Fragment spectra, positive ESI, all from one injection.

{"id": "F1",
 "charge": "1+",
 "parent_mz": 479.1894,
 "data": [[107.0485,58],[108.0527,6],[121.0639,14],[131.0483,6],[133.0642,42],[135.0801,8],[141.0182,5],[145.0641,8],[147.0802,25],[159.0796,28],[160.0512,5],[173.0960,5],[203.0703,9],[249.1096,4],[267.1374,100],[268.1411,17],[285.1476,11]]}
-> Likely formula C24H30O10 ([M+H]+, ion C24H31O10+). Eluted at 477 s. Collision energy 20.
Peak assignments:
  285.1476 C18H21O3+
  267.1374 C18H19O2+
  203.0703 C12H11O3+
  173.0960 C12H13O+
  159.0796 C11H11O+
  147.0802 C10H11O+
  145.0641 C10H9O+
  141.0182 C6H5O4+
  135.0801 C9H11O+
  133.0642 C9H9O+
  131.0483 C9H7O+
  121.0639 C8H9O+
  107.0485 C7H7O+
Possible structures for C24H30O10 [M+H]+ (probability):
  Enterodiol glucuronide, O=C(O)C1OC(Oc2cccc(CC(CO)C(CO)Cc3cccc(O)c3)c2)C(O)C(O)C1O, p=11%
  something else, p=89%

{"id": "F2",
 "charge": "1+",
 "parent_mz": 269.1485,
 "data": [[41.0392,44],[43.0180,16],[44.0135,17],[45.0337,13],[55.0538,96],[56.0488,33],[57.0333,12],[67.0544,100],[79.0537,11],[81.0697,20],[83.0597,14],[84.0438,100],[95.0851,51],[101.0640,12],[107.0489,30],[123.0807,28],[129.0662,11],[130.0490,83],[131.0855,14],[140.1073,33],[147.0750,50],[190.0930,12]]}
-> Likely formula C13H20N2O4 ([M+H]+, ion C13H21N2O4+). Eluted at 477 s. Collision energy 20.
Peak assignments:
  147.0750 C5H11N2O3+
  140.1073 C8H14NO+
  131.0855 C10H11+
  130.0490 C5H8NO3+
  129.0662 C5H9N2O2+
  123.0807 C8H11O+
  107.0489 C7H7O+
  95.0851 C7H11+
  84.0438 C4H6NO+
  83.0597 C4H7N2+
  81.0697 C6H9+
  79.0537 C6H7+
  67.0544 C5H7+
  57.0333 C3H5O+
  56.0488 C3H6N+
  55.0538 C4H7+
  45.0337 C2H5O+
  44.0135 CH2NO+
  43.0180 C2H3O+
  41.0392 C3H5+

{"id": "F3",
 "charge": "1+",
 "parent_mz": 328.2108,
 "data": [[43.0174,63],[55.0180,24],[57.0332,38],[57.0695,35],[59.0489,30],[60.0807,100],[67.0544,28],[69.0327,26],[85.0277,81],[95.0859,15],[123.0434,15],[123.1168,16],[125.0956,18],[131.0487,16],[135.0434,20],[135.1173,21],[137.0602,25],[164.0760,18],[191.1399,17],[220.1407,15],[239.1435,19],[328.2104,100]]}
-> [M+H]+ of CAR 10:2;O, C17H29NO5 (rule-based lipid annotation). Eluted at 477 s. Collision energy 20.
Peak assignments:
  328.2104 precursor
  135.0434 C8H7O2+
  131.0487 C9H7O+
  125.0956 C8H13O+
  123.1168 C9H15+
  123.0434 C7H7O2+
  95.0859 C7H11+
  85.0277 C4H5O2+
  69.0327 C4H5O+
  67.0544 C5H7+
  60.0807 C3H10N+
  59.0489 C3H7O+
  57.0695 C4H9+
  57.0332 C3H5O+
  55.0180 C3H3O+
  43.0174 C2H3O+

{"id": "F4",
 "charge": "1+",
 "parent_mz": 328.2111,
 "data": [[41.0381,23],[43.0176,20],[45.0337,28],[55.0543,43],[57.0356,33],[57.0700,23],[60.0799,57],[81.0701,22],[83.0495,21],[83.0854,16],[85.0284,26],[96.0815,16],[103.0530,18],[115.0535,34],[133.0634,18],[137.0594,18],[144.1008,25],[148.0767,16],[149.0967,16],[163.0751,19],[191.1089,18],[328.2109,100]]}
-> [M+H]+ of CAR 10:2;O, C17H29NO5 (rule-based lipid annotation). Eluted at 478 s. Collision energy 20.
Peak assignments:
  328.2109 precursor
  163.0751 C10H11O2+
  144.1008 C7H14NO2+
  137.0594 C8H9O2+
  133.0634 C9H9O+
  115.0535 C9H7+
  103.0530 C8H7+
  85.0284 C4H5O2+
  83.0854 C6H11+
  83.0495 C5H7O+
  81.0701 C6H9+
  60.0799 C3H10N+
  57.0700 C4H9+
  55.0543 C4H7+
  45.0337 C2H5O+
  43.0176 C2H3O+
  41.0381 C3H5+

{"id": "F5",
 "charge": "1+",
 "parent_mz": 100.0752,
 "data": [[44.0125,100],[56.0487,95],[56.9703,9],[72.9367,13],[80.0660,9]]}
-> The ion is C5H10NO+. Eluted at 478 s. Collision energy 20.
Peak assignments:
  56.0487 C3H6N+ (C2H4O lost)
  44.0125 CH2NO+ (C4H8 lost)

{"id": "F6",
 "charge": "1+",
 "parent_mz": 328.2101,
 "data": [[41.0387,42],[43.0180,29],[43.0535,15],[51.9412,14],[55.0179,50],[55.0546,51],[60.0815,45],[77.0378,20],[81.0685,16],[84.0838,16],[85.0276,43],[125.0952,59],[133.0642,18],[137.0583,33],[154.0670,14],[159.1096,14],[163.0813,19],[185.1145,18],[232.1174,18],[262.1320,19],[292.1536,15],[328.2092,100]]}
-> acylcarnitine; CAR 10:2;O; C17H29NO5; [M+H]+. Eluted at 478 s. Collision energy 20.
Peak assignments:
  328.2092 precursor
  232.1174 C10H18NO5+ (C7H12 lost)
  137.0583 C8H9O2+
  133.0642 C9H9O+
  125.0952 C8H13O+
  85.0276 C4H5O2+
  77.0378 C6H5+
  60.0815 C3H10N+
  55.0546 C4H7+
  55.0179 C3H3O+
  43.0535 C3H7+
  43.0180 C2H3O+
  41.0387 C3H5+

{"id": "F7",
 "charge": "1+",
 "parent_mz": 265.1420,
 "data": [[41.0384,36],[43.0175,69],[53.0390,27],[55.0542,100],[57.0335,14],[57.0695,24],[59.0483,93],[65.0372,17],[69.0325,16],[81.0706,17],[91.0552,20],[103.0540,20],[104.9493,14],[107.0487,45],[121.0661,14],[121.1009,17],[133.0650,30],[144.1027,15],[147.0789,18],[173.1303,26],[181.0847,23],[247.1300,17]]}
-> Likely formula C15H20O4 ([M+H]+, ion C15H21O4+). Eluted at 481 s. Collision energy 20.
Peak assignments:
  181.0847 C10H13O3+ (C5H8O lost)
  147.0789 C10H11O+
  133.0650 C9H9O+
  121.1009 C9H13+
  107.0487 C7H7O+
  103.0540 C8H7+
  69.0325 C4H5O+
  59.0483 C3H7O+
  57.0695 C4H9+
  57.0335 C3H5O+
  55.0542 C4H7+
  53.0390 C4H5+
  43.0175 C2H3O+
  41.0384 C3H5+

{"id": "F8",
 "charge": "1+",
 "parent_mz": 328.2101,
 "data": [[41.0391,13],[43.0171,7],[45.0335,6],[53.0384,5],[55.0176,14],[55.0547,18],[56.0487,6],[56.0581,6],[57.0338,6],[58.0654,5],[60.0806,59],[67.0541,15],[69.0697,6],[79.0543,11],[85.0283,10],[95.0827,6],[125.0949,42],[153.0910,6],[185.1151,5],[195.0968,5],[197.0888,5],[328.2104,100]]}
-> The ion is C17H30NO5+. Eluted at 481 s. Collision energy 20.
Peak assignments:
  328.2104 precursor
  153.0910 C9H13O2+
  125.0949 C8H13O+
  85.0283 C4H5O2+
  79.0543 C6H7+
  69.0697 C5H9+
  67.0541 C5H7+
  60.0806 C3H10N+
  58.0654 C3H8N+
  57.0338 C3H5O+
  56.0487 C3H6N+
  55.0547 C4H7+
  55.0176 C3H3O+
  53.0384 C4H5+
  45.0335 C2H5O+
  43.0171 C2H3O+
  41.0391 C3H5+

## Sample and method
Organism: Homo sapiens
Acquired on: Bruker TIMS tof MS
Study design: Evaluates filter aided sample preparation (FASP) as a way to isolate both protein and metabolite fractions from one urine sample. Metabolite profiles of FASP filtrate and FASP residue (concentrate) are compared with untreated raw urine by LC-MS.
Extract: FASP residue (concentrate)
Material: urine
Sample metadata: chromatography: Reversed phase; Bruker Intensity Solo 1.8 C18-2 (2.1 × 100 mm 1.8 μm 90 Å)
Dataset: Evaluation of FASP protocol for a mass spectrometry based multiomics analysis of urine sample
